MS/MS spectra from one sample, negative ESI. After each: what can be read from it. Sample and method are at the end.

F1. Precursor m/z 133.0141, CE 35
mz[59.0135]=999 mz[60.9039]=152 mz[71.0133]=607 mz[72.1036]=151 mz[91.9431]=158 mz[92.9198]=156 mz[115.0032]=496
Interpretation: Composition C4H5O5-; not identified further. (p = 1.00). Eluted at 624 s.
Assigned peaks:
115.0032: C4H3O4- loss of H2O
71.0133: C3H3O2- loss of CH2O3
59.0135: C2H3O2- loss of C2H2O3

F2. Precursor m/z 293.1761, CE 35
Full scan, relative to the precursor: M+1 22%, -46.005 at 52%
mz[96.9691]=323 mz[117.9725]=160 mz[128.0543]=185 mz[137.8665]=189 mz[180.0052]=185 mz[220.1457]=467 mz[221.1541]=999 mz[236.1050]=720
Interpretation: Composition C17H25O4-; not identified further. (p = 1.00). Eluted at 624 s.
Assigned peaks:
236.1050: C13H16O4-•
221.1541: C14H21O2- loss of C3H4O2
220.1457: C14H20O2-•

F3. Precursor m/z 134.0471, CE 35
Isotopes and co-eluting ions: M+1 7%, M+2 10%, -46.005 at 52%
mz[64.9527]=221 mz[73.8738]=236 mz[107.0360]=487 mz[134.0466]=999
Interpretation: Composition C5H4N5-; not identified further. (p = 0.94). Eluted at 625 s.
Assigned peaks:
134.0466: C5H4N5- (precursor)
107.0360: C4H3N4- loss of HCN

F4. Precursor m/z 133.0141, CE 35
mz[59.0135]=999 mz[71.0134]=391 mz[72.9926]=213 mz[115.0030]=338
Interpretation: Composition C4H5O5-; not identified further. (p = 1.00). Eluted at 629 s.
Assigned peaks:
115.0030: C4H3O4- loss of H2O
72.9926: C2HO3- loss of C2H4O2
71.0134: C3H3O2- loss of CH2O3
59.0135: C2H3O2- loss of C2H2O3

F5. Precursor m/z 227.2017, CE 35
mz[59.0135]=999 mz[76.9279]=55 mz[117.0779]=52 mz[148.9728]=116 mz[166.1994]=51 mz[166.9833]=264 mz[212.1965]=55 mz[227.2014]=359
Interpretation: C14H27O2-; most likely C14H28O2 as [M-H]-. No structure assigned. (p = 0.93). Eluted at 631 s.
Candidates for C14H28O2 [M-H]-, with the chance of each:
Dodecyl acetate, CCCCCCCCCCCCOC(C)=O (11%)
Myristic acid, CCCCCCCCCCCCCC(=O)O (10%)
something else (79%)
Assigned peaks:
227.2014: C14H27O2- (precursor)
59.0135: C2H3O2-

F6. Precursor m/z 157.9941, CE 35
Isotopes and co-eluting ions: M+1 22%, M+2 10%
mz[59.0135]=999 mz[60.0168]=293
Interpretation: Not annotated. Eluted at 633 s.

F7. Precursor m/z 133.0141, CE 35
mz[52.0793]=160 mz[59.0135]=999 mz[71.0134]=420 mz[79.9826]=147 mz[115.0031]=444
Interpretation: Composition C4H5O5-; not identified further. (p = 1.00). Eluted at 634 s.
Assigned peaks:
115.0031: C4H3O4- loss of H2O
71.0134: C3H3O2- loss of CH2O3
59.0135: C2H3O2- loss of C2H2O3

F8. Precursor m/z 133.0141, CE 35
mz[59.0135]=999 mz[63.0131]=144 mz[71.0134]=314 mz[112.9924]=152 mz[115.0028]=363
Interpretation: Composition C4H5O5-; not identified further. (p = 1.00). Eluted at 640 s.
Assigned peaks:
115.0028: C4H3O4- loss of H2O
71.0134: C3H3O2- loss of CH2O3
59.0135: C2H3O2- loss of C2H2O3

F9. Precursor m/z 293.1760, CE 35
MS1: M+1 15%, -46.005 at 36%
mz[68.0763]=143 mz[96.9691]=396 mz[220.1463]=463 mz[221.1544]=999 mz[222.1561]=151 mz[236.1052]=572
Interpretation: Composition C17H25O4-; not identified further. (p = 1.00). Eluted at 640 s.
Assigned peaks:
236.1052: C13H16O4-•
221.1544: C14H21O2- loss of C3H4O2
220.1463: C14H20O2-•

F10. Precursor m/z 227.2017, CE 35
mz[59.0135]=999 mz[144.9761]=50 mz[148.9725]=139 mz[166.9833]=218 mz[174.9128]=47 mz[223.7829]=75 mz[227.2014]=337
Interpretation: C14H27O2-; most likely C14H28O2 as [M-H]-. No structure assigned. Class: Fatty Acyls. (p = 0.94). Eluted at 641 s.
Candidates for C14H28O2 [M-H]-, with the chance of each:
Dodecyl acetate, CCCCCCCCCCCCOC(C)=O (11%)
Myristic acid, CCCCCCCCCCCCCC(=O)O (10%)
something else (79%)
Assigned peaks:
227.2014: C14H27O2- (precursor)
59.0135: C2H3O2-

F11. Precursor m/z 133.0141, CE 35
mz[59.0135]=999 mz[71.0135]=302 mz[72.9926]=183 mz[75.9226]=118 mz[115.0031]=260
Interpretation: Composition C4H5O5-; not identified further. (p = 1.00). Eluted at 645 s.
Assigned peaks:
115.0031: C4H3O4- loss of H2O
72.9926: C2HO3- loss of C2H4O2
71.0135: C3H3O2- loss of CH2O3
59.0135: C2H3O2- loss of C2H2O3

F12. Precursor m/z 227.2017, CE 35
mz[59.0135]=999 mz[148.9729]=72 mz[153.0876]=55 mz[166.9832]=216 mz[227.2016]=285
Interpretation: C14H27O2-; most likely C14H28O2 as [M-H]-. No structure assigned. (p = 0.94). Eluted at 647 s.
Candidates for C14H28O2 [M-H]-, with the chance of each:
Dodecyl acetate, CCCCCCCCCCCCOC(C)=O (11%)
Myristic acid, CCCCCCCCCCCCCC(=O)O (10%)
something else (79%)
Assigned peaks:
227.2016: C14H27O2- (precursor)
59.0135: C2H3O2-

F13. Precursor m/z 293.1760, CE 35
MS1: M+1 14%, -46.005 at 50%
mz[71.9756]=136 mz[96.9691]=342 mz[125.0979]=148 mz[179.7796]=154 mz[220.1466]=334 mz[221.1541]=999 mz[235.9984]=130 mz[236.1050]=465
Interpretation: Composition C17H25O4-; not identified further. (p = 1.00). Eluted at 653 s.
Assigned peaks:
236.1050: C13H16O4-•
221.1541: C14H21O2- loss of C3H4O2
220.1466: C14H20O2-•

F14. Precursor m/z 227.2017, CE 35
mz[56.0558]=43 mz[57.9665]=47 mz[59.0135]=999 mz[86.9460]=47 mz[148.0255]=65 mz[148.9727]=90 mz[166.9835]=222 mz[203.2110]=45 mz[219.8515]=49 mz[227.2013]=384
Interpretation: C14H27O2-; most likely C14H28O2 as [M-H]-. No structure assigned. (p = 0.93). Eluted at 655 s.
Candidates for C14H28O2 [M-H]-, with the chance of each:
Dodecyl acetate, CCCCCCCCCCCCOC(C)=O (11%)
Myristic acid, CCCCCCCCCCCCCC(=O)O (10%)
something else (79%)
Assigned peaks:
227.2013: C14H27O2- (precursor)
59.0135: C2H3O2-

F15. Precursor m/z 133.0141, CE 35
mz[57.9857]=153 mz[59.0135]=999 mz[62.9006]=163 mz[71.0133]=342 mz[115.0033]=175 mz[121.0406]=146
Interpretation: Composition C4H5O5-; not identified further. (p = 1.00). Eluted at 661 s.
Assigned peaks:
115.0033: C4H3O4- loss of H2O
71.0133: C3H3O2- loss of CH2O3
59.0135: C2H3O2- loss of C2H2O3

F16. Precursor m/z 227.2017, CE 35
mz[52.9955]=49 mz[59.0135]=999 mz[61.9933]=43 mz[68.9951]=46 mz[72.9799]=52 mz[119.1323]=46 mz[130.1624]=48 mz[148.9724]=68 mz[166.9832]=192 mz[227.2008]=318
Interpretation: C14H27O2-; most likely C14H28O2 as [M-H]-. No structure assigned. Class: Fatty Acyls. (p = 0.93). Eluted at 663 s.
Candidates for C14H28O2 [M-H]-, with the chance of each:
Dodecyl acetate, CCCCCCCCCCCCOC(C)=O (11%)
Myristic acid, CCCCCCCCCCCCCC(=O)O (10%)
something else (79%)
Assigned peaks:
227.2008: C14H27O2- (precursor)
59.0135: C2H3O2-

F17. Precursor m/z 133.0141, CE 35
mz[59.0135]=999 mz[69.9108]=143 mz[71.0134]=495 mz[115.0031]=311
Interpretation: Composition C4H5O5-; not identified further. (p = 1.00). Eluted at 666 s.
Assigned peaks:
115.0031: C4H3O4- loss of H2O
71.0134: C3H3O2- loss of CH2O3
59.0135: C2H3O2- loss of C2H2O3

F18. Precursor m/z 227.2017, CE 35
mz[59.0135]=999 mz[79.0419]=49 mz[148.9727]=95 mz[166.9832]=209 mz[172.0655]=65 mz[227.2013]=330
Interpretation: C14H27O2-; most likely C14H28O2 as [M-H]-. No structure assigned. (p = 0.94). Eluted at 668 s.
Candidates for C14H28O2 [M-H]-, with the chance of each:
Dodecyl acetate, CCCCCCCCCCCCOC(C)=O (11%)
Myristic acid, CCCCCCCCCCCCCC(=O)O (10%)
something else (79%)
Assigned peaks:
227.2013: C14H27O2- (precursor)
59.0135: C2H3O2-

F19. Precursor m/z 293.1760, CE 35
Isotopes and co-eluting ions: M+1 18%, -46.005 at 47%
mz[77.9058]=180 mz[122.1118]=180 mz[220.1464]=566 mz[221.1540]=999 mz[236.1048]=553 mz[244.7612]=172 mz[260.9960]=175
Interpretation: Composition C17H25O4-; not identified further. (p = 1.00). Eluted at 670 s.
Assigned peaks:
236.1048: C13H16O4-•
221.1540: C14H21O2- loss of C3H4O2
220.1464: C14H20O2-•

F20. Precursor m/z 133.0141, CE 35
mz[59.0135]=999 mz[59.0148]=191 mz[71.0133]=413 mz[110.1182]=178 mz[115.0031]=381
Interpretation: Composition C4H5O5-; not identified further. (p = 1.00). Eluted at 672 s.
Assigned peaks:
115.0031: C4H3O4- loss of H2O
71.0133: C3H3O2- loss of CH2O3
59.0135: C2H3O2- loss of C2H2O3

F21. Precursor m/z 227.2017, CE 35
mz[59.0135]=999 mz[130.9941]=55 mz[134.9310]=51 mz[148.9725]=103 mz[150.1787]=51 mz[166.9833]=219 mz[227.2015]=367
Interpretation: C14H27O2-; most likely C14H28O2 as [M-H]-. No structure assigned. (p = 0.94). Eluted at 673 s.
Candidates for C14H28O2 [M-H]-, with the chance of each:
Dodecyl acetate, CCCCCCCCCCCCOC(C)=O (11%)
Myristic acid, CCCCCCCCCCCCCC(=O)O (10%)
something else (79%)
Assigned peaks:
227.2015: C14H27O2- (precursor)
59.0135: C2H3O2-

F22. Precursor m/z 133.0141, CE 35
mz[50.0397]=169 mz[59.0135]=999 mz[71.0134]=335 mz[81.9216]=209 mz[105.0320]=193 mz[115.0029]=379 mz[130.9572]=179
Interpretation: Composition C4H5O5-; not identified further. (p = 1.00). Eluted at 677 s.
Assigned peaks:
115.0029: C4H3O4- loss of H2O
71.0134: C3H3O2- loss of CH2O3
59.0135: C2H3O2- loss of C2H2O3

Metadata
Source: Vibrio cholerae
Instrument: Thermo Fusion Orbitrap
Method: hilic neg
Strain: N16961 background
Material: bacterial cells
Sample: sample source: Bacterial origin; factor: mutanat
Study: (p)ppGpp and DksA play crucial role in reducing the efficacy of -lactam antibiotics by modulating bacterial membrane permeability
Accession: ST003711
